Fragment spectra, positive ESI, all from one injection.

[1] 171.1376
55.018:4 55.055:41[C4H7+] 67.055:8[C5H7+] 69.034:8[C4H5O+] 69.070:10[C5H9+] 71.049:3 72.045:4 79.054:7[C6H7+ loss of C4H12O2] 81.070:10[C6H9+ loss of C4H10O2] 83.049:4[C5H7O+ loss of C5H12O] 83.086:44[C6H11+ loss of C4H8O2] 88.953:4 89.071:7 93.070:5[C7H9+ loss of C3H10O2] 95.049:2 95.086:3 97.101:100[C7H13+ loss of C3H6O2] 98.104:2 107.086:19[C8H11+ loss of C2H8O2] 109.101:3 111.044:4 111.080:3 125.096:54 135.080:2 135.116:2 139.039:8 143.107:3 153.091:3 171.138:4[precursor]
Call: Composition C10H19O2+; not identified further. Estimated probability 1.00. Retention 221 s.

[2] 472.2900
81.070:26[C6H9+] 84.081:16 85.065:8[C5H9O+] 93.070:12[C7H9+] 95.049:9[C6H7O+] 95.086:16[C7H11+] 97.065:9[C6H9O+] 99.044:23[C5H7O2+] 101.023:22[C4H5O3+] 102.091:14 107.086:18[C8H11+] 109.065:12[C7H9O+] 109.101:8[C8H13+] 111.081:10[C7H11O+] 115.039:13[C5H7O3+] 119.085:9[C9H11+] 121.101:12 123.080:12 123.117:54[C9H15+] 125.096:23 127.076:10[C7H11O2+] 133.101:9 145.049:9[C6H9O4+] 149.096:10 155.107:9[C9H15O2+] 159.065:26[C7H11O4+] 163.112:8[C11H15O+] 165.091:9[C10H13O2+] 167.107:10[C10H15O2+] 183.102:12[C10H15O3+] 201.112:12[C10H17O4+] 216.123:100[C10H18NO4+] 247.026:10 258.170:81[C13H24NO4+] 261.042:13 472.293:40[precursor]
Call: Composition C24H42NO8+; not identified further. Estimated probability 0.99. Retention 222 s.

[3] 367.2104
71.050:22[C4H7O+] 81.070:18[C6H9+] 93.070:22[C7H9+] 95.049:13[C6H7O+] 95.086:24[C7H11+] 97.065:13[C6H9O+] 99.044:79[C5H7O2+] 99.081:15[C6H11O+] 105.070:14[C8H9+] 107.086:27[C8H11+] 109.065:24[C7H9O+] 109.101:15[C8H13+] 111.081:15[C7H11O+] 119.086:16[C9H11+] 121.101:14 123.081:18 125.096:19 133.101:18 135.080:15 137.096:15[C9H13O+] 145.101:12[C11H13+] 147.117:13[C11H15+] 149.096:15 151.112:14[C10H15O+] 153.091:11[C9H13O2+] 155.143:19[C10H19O+] 163.112:16[C11H15O+] 165.091:13[C10H13O2+] 167.107:14[C10H15O2+] 183.102:12[C10H15O3+] 193.123:13[C12H17O2+] 205.122:31 223.133:29[C13H19O3+] 331.191:23 349.202:24 367.210:100[precursor]
Call: Composition C18H32NaO6+; not identified further. Another ion of the same compound would help confirm this. Estimated probability 0.95. Retention 243 s.

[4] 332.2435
57.070:21[C4H9+] 67.055:37[C5H7+] 69.070:32[C5H9+] 71.086:43[C5H11+] 79.054:18[C6H7+] 81.070:66[C6H9+] 83.086:24[C6H11+] 91.054:19[C7H7+] 93.070:44[C7H9+] 95.049:27[C6H7O+] 95.086:70[C7H11+] 97.065:24[C6H9O+] 97.101:25[C7H13+] 99.081:31[C6H11O+] 105.070:18[C8H9+] 107.086:41[C8H11+] 109.101:80[C8H13+] 113.096:24[C7H13O+] 119.086:18[C9H11+] 121.101:39 123.081:24 123.117:28[C9H15+] 125.096:48 127.112:18[C8H15O+] 133.101:88 134.105:18 135.117:28[C10H15+] 151.112:62[C10H15O+] 169.122:18[C10H17O2+] 215.128:27[C11H19O4+] 233.191:18[C16H25O+ loss of CH9NO4] 251.201:100[C16H27O2+ loss of CH7NO3] 279.195:36[C17H27O3+ loss of 2 H2O + NH3] 279.231:22 297.207:42[C17H29O4+ loss of H2O + NH3] 315.217:65[C17H31O5+ loss of NH3]
Call: Likely formula C17H30O5 ([M+NH4]+, ion C17H34NO5+). Estimated probability 0.95. Retention 279 s.

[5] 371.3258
55.055:4[C4H7+] 57.070:4 67.055:5[C5H7+] 69.070:4[C5H9+] 71.086:5[C5H11+] 81.070:12[C6H9+] 83.086:6[C6H11+] 93.070:8[C7H9+] 95.086:15[C7H11+] 97.065:3 97.101:6[C7H13+] 99.044:3 105.070:3 107.086:8[C8H11+] 109.101:12[C8H13+] 111.080:3 119.086:4[C9H11+] 121.101:7 123.080:4 123.117:6[C9H15+] 125.096:6 133.101:3 135.117:6[C10H15+] 137.133:3 145.101:7[C11H13+] 147.117:19[C11H15+] 149.133:5[C11H17+] 161.133:3 165.091:4[C10H13O2+] 165.128:5[C11H17O+] 183.102:10[C10H15O3+] 268.263:100[C17H34NO+] 269.266:7 307.242:3 325.252:16 353.243:3
Call: Composition C21H43N2O3+; not identified further. Estimated probability 1.00. Retention 289 s.

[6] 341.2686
55.055:11[C4H7+] 57.070:21[C4H9+] 60.045:9 67.055:22[C5H7+] 69.070:24[C5H9+] 71.050:10 71.086:19[C5H11+] 79.055:10[C6H7+] 81.070:42[C6H9+] 83.086:23[C6H11+] 85.065:10[C5H9O+] 93.070:19[C7H9+] 95.049:9 95.086:48[C7H11+] 97.065:8[C6H9O+] 97.101:20[C7H13+] 99.081:11[C6H11O+] 105.070:9[C8H9+] 107.086:20[C8H11+] 109.065:9[C7H9O+] 109.101:29[C8H13+] 119.086:13[C9H11+] 121.101:22 123.081:9 123.117:13[C9H15+] 125.096:11 133.101:15 135.117:15[C10H15+] 137.096:8[C9H13O+] 147.117:11[C11H15+] 149.133:9[C11H17+] 151.112:8[C10H15O+] 161.133:8[C12H17+] 297.279:8 305.247:77[C20H33O2+ loss of 2 H2O] 323.258:100[C20H35O3+ loss of H2O]
Call: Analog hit: 8-hydroxy-8-(3-octyloxiran-2-yl)octanoic acid | CCCCCCCCC1OC1C(O)CCCCCCC(=O)O | [M+H-H2O]+ | delta +44.0262 | +C2H4O. That gives C20H37O4+. Treat the relationship as a lead only. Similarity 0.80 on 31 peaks. Retention 316 s.

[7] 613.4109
55.055:30[C4H7+] 57.070:36[C4H9+] 67.055:32[C5H7+] 69.070:33[C5H9+] 71.050:39[C4H7O+] 81.070:78[C6H9+] 83.086:40[C6H11+] 93.070:60[C7H9+] 95.086:94[C7H11+] 97.101:44[C7H13+] 105.070:41[C8H9+] 107.086:80[C8H11+] 109.065:29[C7H9O+] 109.101:100[C8H13+] 111.081:26[C7H11O+] 119.086:42[C9H11+] 121.101:60 123.081:26 123.117:32[C9H15+] 125.096:75 127.112:88[C8H15O+] 133.101:41 135.081:34 135.117:43[C10H15+] 137.133:46[C10H17+] 145.101:31[C11H13+] 147.117:31[C11H15+] 149.096:27 161.133:32[C12H17+] 165.128:32[C11H17O+] 215.143:28[C15H19O+] 227.126:41 229.160:28[C16H21O+] 389.284:27[C28H37O+] 407.294:26[C28H39O2+] 595.401:27[C37H55O6+ loss of H2O]
Call: Best ion formula, uncertain: C37H57O7+. Another ion of the same compound would help confirm this. Estimated probability 0.58. Retention 320 s.

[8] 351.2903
55.055:13[C4H7+] 57.070:62[C4H9+] 67.055:27[C5H7+] 69.070:26[C5H9+] 71.050:13[C4H7O+] 71.086:55[C5H11+] 79.055:15[C6H7+] 81.070:51[C6H9+] 83.086:24[C6H11+] 85.065:12[C5H9O+] 85.101:37[C6H13+] 87.044:49[C4H7O2+] 89.060:63 93.070:31[C7H9+] 95.049:20[C6H7O+] 95.086:55[C7H11+] 97.065:14[C6H9O+] 97.101:18[C7H13+] 99.081:13[C6H11O+] 105.070:13[C8H9+] 107.070:68[C4H11O3+] 107.086:25[C8H11+] 109.065:16[C7H9O+] 109.101:31[C8H13+] 119.086:13[C9H11+] 121.101:27 123.080:14 123.117:15[C9H15+] 133.101:16 135.117:18[C10H15+] 147.117:13[C11H15+] 149.133:11[C11H17+] 151.097:14 247.227:32[C14H31O3+] 333.279:81[C22H37O2+ loss of H2O] 351.291:100[precursor]
Call: Composition C22H39O3+; not identified further. Estimated probability 0.96. Retention 328 s.

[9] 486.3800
57.070:44[C4H9+] 67.055:26[C5H7+] 69.070:44[C5H9+] 71.086:35[C5H11+] 81.070:81[C6H9+] 83.086:52[C6H11+] 85.101:19[C6H13+] 93.070:44[C7H9+] 95.049:29[C6H7O+] 95.086:100[C7H11+] 97.065:35[C6H9O+] 97.101:56[C7H13+] 107.086:22[C8H11+] 109.101:65[C8H13+] 111.081:29[C7H11O+] 111.117:26[C8H15+] 121.101:34 123.081:18 123.117:39[C9H15+] 125.060:53[C7H9O2+] 133.101:20 135.117:23[C10H15+] 137.133:20[C10H17+] 143.071:21[C7H11O3+] 149.096:18 153.091:28[C9H13O2+] 177.091:20[C11H13O2+] 195.102:21[C11H15O3+] 213.113:22[C11H17O4+] 273.258:23 291.268:33[C20H35O+] 309.279:36[C20H37O2+] 327.290:47[C20H39O3+] 447.349:19 451.343:58[C27H47O5+ loss of H2O + NH3] 469.335:18
Call: Likely formula C27H48O6 ([M+NH4]+, ion C27H52NO6+). Estimated probability 0.94. Retention 342 s.

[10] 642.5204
55.055:2 57.070:28[C4H9+] 59.050:3 69.070:5[C5H9+] 71.086:29[C5H11+] 73.029:3 73.065:8[C4H9O+] 81.070:4 83.086:6[C6H11+] 85.101:20[C6H13+] 87.044:9[C4H7O2+] 89.060:100[C4H9O2+] 93.070:2 95.086:4 97.101:7[C7H13+] 99.117:2 107.070:2 107.086:2 109.101:3 111.081:2 111.117:3 117.091:7[C6H13O2+] 121.101:2 125.096:2 133.086:46 177.112:13[C8H17O4+] 221.138:2 299.294:3 447.348:5
Call: Likely formula C33H68O10 ([M+NH4]+, ion C33H72NO10+). Class: Organooxygen compounds. Estimated probability 0.97. Retention 348 s.
Chance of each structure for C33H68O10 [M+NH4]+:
CCCCCCCCCCCCCCCOCCOCCOCCOCCOCCOCCOCCOCCOCCO: 30%
something else: 70%

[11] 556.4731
57.070:5[C4H9+] 59.050:6[C3H7O+] 67.055:2[C5H7+] 69.070:4[C5H9+] 71.086:4[C5H11+] 81.070:9[C6H9+] 83.086:5[C6H11+] 87.044:33[C4H7O2+] 93.070:4[C7H9+] 95.049:4[C6H7O+] 95.086:9[C7H11+] 97.065:2[C6H9O+] 97.101:3[C7H13+] 100.112:2[C6H14N+] 107.086:4[C8H11+] 109.065:3[C7H9O+] 109.101:7[C8H13+] 111.080:9[C7H11O+] 119.086:3[C9H11+] 121.101:4 123.117:3[C9H15+] 127.075:2[C7H11O2+] 133.101:4 135.117:3[C10H15+] 147.117:3[C11H15+] 149.096:2 152.107:3[C9H14NO+] 153.091:4[C9H13O2+] 159.117:3[C12H15+] 170.118:7[C9H16NO2+] 209.117:4[C12H17O3+] 386.378:7[C27H48N+] 512.483:40[C35H62NO+ loss of CO2] 513.487:6 539.447:6[C36H59O3+ loss of NH3] 556.473:100[precursor]
Call: Ion C36H62NO3+; neutral C36H61NO3, RDBE 7; structure open. Retention 361 s.

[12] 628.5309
57.070:11[C4H9+] 67.055:14[C5H7+] 69.070:26[C5H9+] 81.070:65[C6H9+] 83.086:23[C6H11+] 93.070:20[C7H9+] 95.086:100[C7H11+] 97.101:27[C7H13+] 105.070:14[C8H9+] 107.086:41[C8H11+] 109.101:86[C8H13+] 119.086:19[C9H11+] 121.101:55 123.117:66[C9H15+] 125.096:11 133.101:20 135.117:47[C10H15+] 137.133:28[C10H17+] 147.117:27[C11H15+] 149.133:61[C11H17+] 161.133:24[C12H17+] 163.148:51[C12H19+] 175.148:23[C13H19+] 177.164:29[C13H21+] 189.112:32[C9H17O4+] 189.164:18[C14H21+] 191.180:22[C14H23+] 193.196:10[C14H25+] 203.180:45[C15H23+] 205.195:15[C15H25+] 217.196:24[C16H25+] 219.211:28[C16H27+] 231.211:14[C17H27+] 245.226:15[C18H29+] 299.274:12[C22H35+] 423.399:40[C31H51+]
Call: Likely formula C40H66O4 ([M+NH4]+, ion C40H70NO4+). Estimated probability 0.94. Retention 394 s.

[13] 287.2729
55.055:3 67.055:21[C5H7+] 69.070:11[C5H9+] 79.054:4[C6H7+] 81.070:95[C6H9+] 83.086:15[C6H11+] 93.070:16[C7H9+] 95.086:100[C7H11+] 97.101:13[C7H13+] 107.085:28[C8H11+] 109.101:78[C8H13+] 111.117:9[C8H15+] 121.101:46 123.117:52[C9H15+] 133.101:3 135.117:60[C10H15+] 137.133:29[C10H17+] 147.117:3 149.133:61[C11H17+] 151.148:8[C11H19+] 161.133:3 163.148:59[C12H19+] 165.165:3 175.148:2 177.164:51[C13H21+] 189.164:8[C14H21+ loss of C7H14] 191.179:34[C14H23+ loss of C7H12] 203.179:11[C15H23+ loss of C6H12] 205.195:8[C15H25+ loss of C6H10] 217.195:9[C16H25+ loss of C5H10] 231.211:8[C17H27+ loss of C4H8] 287.273:52[precursor]
Call: Composition C21H35+; not identified further. Estimated probability 1.00. Retention 396 s.

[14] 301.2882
67.055:18[C5H7+] 69.070:15[C5H9+] 79.055:2 81.070:72[C6H9+] 83.086:18[C6H11+] 89.060:8 93.070:11[C7H9+] 95.086:100[C7H11+] 97.101:12[C7H13+] 107.086:16[C8H11+] 109.101:66[C8H13+] 111.117:6[C8H15+] 121.101:31 123.117:39[C9H15+] 125.133:3 133.086:3 133.102:3 135.117:54[C10H15+] 137.133:25[C10H17+] 147.117:3 149.133:52[C11H17+] 150.135:3 151.149:18[C11H19+] 161.133:3 163.148:40[C12H19+] 165.164:7[C12H21+] 177.164:25[C13H21+] 189.164:9[C14H21+] 191.180:23[C14H23+] 203.180:9[C15H23+ loss of C7H14] 205.195:16[C15H25+ loss of C7H12] 217.195:9[C16H25+ loss of C6H12] 219.211:3 231.211:9[C17H27+ loss of C5H10] 245.227:7[C18H29+ loss of C4H8] 301.289:39[precursor]
Call: Composition C22H37+; not identified further. Estimated probability 1.00. Retention 397 s.

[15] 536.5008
55.055:3 57.070:9[C4H9+] 60.045:100[C2H6NO+] 67.055:7[C5H7+] 69.070:7[C5H9+] 71.086:7[C5H11+] 81.070:12[C6H9+] 83.086:6[C6H11+] 85.101:5[C6H13+] 93.070:3 95.086:14[C7H11+] 97.101:5[C7H13+] 99.044:6[C5H7O2+] 105.070:3 107.085:3 109.065:3 109.101:7[C8H13+] 119.085:6[C9H11+] 121.101:5 123.117:3 133.101:3 135.117:3 223.131:2 256.263:7[C16H34NO+] 262.252:14[C18H32N+] 263.236:10[C18H31O+] 264.267:7 280.263:54[C18H34NO+] 281.266:3 281.296:4 282.279:14[C18H36NO+] 298.274:12[C18H36NO2+] 299.305:3 518.491:4
Call: Composition C34H66NO3+; not identified further. Estimated probability 0.99. Retention 398 s.

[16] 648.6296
67.055:4 81.070:6[C6H9+] 82.065:5[C5H8N+] 93.070:4[C7H9+] 95.086:5[C7H11+] 107.086:2 209.079:5 250.253:7[C17H32N+] 252.268:10[C17H34N+] 262.253:57[C18H32N+] 264.268:100[C18H34N+] 265.272:4 280.263:7[C18H34NO+] 282.279:14[C18H36NO+] 335.183:2 365.209:4 607.470:4 630.619:5[C42H80NO2+ loss of H2O]
Call: [M+H]+ of Cer 42:2;O2, C42H81NO3 (rule-based lipid annotation). Retention 406 s.

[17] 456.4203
69.070:2[C5H9+] 70.066:38[C4H8N+] 71.086:3[C5H11+] 107.085:3[C8H11+] 174.128:13[C12H16N+] 183.032:2 304.302:3 456.420:100[precursor]
Call: Best formula C31H53NO as [M+H]+; not identified further. Retention 433 s.

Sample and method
Sample origin: Homo sapiens
Acquired on: Q Exactive
Method: C18 positive ESI, Q Exactive
Clinical group: healthy
Extract: ethanol-water (9:1)
Material: anal region
Dataset: Amerindians UrbanizationGradient
Repository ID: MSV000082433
